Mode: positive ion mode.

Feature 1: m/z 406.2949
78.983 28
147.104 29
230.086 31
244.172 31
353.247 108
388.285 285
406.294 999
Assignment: Tentative composition C24H40NO4+. Confidence 0.90. Retention 3.9 min.
Annotated peaks: m/z 406.294 precursor | m/z 388.285 C24H38NO3+ | m/z 353.247 C24H33O2+ | m/z 147.104 C10H13N+•

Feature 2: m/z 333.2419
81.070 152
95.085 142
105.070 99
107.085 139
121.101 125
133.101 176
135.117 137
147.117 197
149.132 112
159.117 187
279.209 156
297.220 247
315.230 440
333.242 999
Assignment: The ion is C21H33O3+. Class: Steroids and steroid derivatives. Confidence 1.00. Retention 4.0 min.
Annotated peaks: m/z 333.242 precursor | m/z 315.230 C21H31O2+ | m/z 297.220 C21H29O+ | m/z 279.209 C21H27+ | m/z 159.117 C12H15+ | m/z 149.132 C11H17+ | m/z 147.117 C11H15+ | m/z 135.117 C10H15+ | m/z 133.101 C10H13+ | m/z 121.101 C9H13+ | m/z 107.085 C8H11+ | m/z 105.070 C8H9+ | m/z 95.085 C7H11+ | m/z 81.070 C6H9+

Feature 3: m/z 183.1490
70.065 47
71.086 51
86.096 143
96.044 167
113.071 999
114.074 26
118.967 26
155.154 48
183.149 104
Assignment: The ion is C10H19N2O+. Confidence 1.00. Retention 3.9 min.
Annotated peaks: m/z 183.149 precursor | m/z 155.154 C9H19N2+ | m/z 113.071 C5H9N2O+ | m/z 96.044 C5H6NO+ | m/z 86.096 C5H12N+ | m/z 71.086 C5H11+ | m/z 70.065 C4H8N+

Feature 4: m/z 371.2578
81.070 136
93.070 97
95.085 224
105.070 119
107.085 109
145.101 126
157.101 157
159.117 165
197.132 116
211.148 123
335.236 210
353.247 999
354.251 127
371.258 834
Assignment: The ion is C24H35O3+. Class: Steroids and steroid derivatives. Confidence 1.00. Retention 3.9 min.
Annotated peaks: m/z 371.258 precursor | m/z 353.247 C24H33O2+ | m/z 335.236 C24H31O+ | m/z 211.148 C16H19+ | m/z 197.132 C15H17+ | m/z 159.117 C12H15+ | m/z 157.101 C12H13+ | m/z 145.101 C11H13+ | m/z 107.085 C8H11+ | m/z 105.070 C8H9+ | m/z 95.085 C7H11+ | m/z 93.070 C7H9+ | m/z 81.070 C6H9+

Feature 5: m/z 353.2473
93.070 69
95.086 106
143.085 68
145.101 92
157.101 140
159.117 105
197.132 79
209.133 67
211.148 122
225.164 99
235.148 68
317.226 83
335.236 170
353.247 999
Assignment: The ion is C24H33O2+. Class: Steroids and steroid derivatives. Confidence 0.99. Retention 3.9 min.
Annotated peaks: m/z 353.247 precursor | m/z 335.236 C24H31O+ | m/z 317.226 C24H29+ | m/z 235.148 C18H19+ | m/z 225.164 C17H21+ | m/z 211.148 C16H19+ | m/z 209.133 C16H17+ | m/z 197.132 C15H17+ | m/z 159.117 C12H15+ | m/z 157.101 C12H13+ | m/z 145.101 C11H13+ | m/z 143.085 C11H11+ | m/z 95.086 C7H11+ | m/z 93.070 C7H9+

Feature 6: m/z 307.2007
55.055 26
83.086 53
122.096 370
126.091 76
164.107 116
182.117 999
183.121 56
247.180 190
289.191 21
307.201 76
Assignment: Tentative composition C17H27N2O3+. Confidence 0.51. Retention 4.1 min.
Annotated peaks: m/z 307.201 precursor | m/z 247.180 C15H23N2O+ | m/z 182.117 C10H16NO2+ | m/z 164.107 C10H14NO+ | m/z 126.091 C7H12NO+ | m/z 122.096 C8H12N+ | m/z 83.086 C6H11+

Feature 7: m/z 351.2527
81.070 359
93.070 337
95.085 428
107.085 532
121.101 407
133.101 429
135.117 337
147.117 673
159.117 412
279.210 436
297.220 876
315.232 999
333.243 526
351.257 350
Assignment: Likely formula C21H34O4 ([M+H]+, ion C21H35O4+). Class: Steroids and steroid derivatives. Confidence 0.95. Retention 4.0 min.
Chance of each structure for C21H34O4 [M+H]+: 3alpha,20alpha,21-Trihydroxy-5beta-pregnane-11-one, CC12CC(=O)C3C(CCC4CC(O)CCC43C)C1CCC2C(O)CO (0.30) | Pregnanetriolone, CC(O)C1(O)CCC2C3CCC4CC(O)CCC4(C)C3C(=O)CC21C (0.07) | something else (0.63)
Annotated peaks: m/z 351.257 precursor | m/z 333.243 C21H33O3+ | m/z 315.232 C21H31O2+ | m/z 297.220 C21H29O+ | m/z 279.210 C21H27+ | m/z 159.117 C12H15+ | m/z 147.117 C11H15+ | m/z 135.117 C10H15+ | m/z 133.101 C10H13+ | m/z 121.101 C9H13+ | m/z 107.085 C8H11+ | m/z 95.085 C7H11+ | m/z 93.070 C7H9+ | m/z 81.070 C6H9+

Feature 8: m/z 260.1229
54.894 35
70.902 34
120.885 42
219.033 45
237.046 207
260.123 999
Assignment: Unknown. Retention 4.0 min.

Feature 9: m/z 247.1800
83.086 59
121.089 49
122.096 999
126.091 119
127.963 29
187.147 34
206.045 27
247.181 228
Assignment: The ion is C15H23N2O+. Confidence 0.98. Retention 4.1 min.
Annotated peaks: m/z 247.181 precursor | m/z 126.091 C7H12NO+ | m/z 122.096 C8H12N+ | m/z 83.086 C6H11+

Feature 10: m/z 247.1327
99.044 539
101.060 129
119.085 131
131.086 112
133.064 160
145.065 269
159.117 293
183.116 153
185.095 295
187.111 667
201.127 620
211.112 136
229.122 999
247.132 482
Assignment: The ion is C15H19O3+. Confidence 1.00. Retention 4.0 min.
Annotated peaks: m/z 247.132 precursor | m/z 229.122 C15H17O2+ | m/z 211.112 C15H15O+ | m/z 201.127 C14H17O+ | m/z 187.111 C13H15O+ | m/z 185.095 C13H13O+ | m/z 183.116 C14H15+ | m/z 159.117 C12H15+ | m/z 145.065 C10H9O+ | m/z 133.064 C9H9O+ | m/z 131.086 C10H11+ | m/z 119.085 C9H11+ | m/z 101.060 C5H9O2+ | m/z 99.044 C5H7O2+

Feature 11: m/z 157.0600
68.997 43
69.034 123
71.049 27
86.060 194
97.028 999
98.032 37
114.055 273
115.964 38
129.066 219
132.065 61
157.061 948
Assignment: The ion is C6H9N2O3+. Class: Diazines. May be an in-source fragment. Confidence 1.00. Retention 3.9 min.
Annotated peaks: m/z 157.061 precursor | m/z 129.066 C5H9N2O2+ | m/z 114.055 C5H8NO2+ | m/z 97.028 C5H5O2+ | m/z 86.060 C4H8NO+ | m/z 69.034 C4H5O+ | m/z 68.997 C3HO2+

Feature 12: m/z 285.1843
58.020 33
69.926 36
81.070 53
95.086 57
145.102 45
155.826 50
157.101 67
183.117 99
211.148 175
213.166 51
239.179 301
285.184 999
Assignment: The ion is C19H25O2+. Confidence 1.00. Retention 3.9 min.
Annotated peaks: m/z 285.184 precursor | m/z 239.179 C18H23+ | m/z 211.148 C16H19+ | m/z 183.117 C14H15+ | m/z 157.101 C12H13+ | m/z 145.102 C11H13+ | m/z 95.086 C7H11+ | m/z 81.070 C6H9+

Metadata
Sample origin: Rattus norvegicus
Acquired on: Q Exactive
This injection: extract: 50% MeOH; material: cecum; setting: site NY; method: C18 reverse phase, positive mode, Q Exactive
Title: CMI - SEED - Cecum Metabolomics
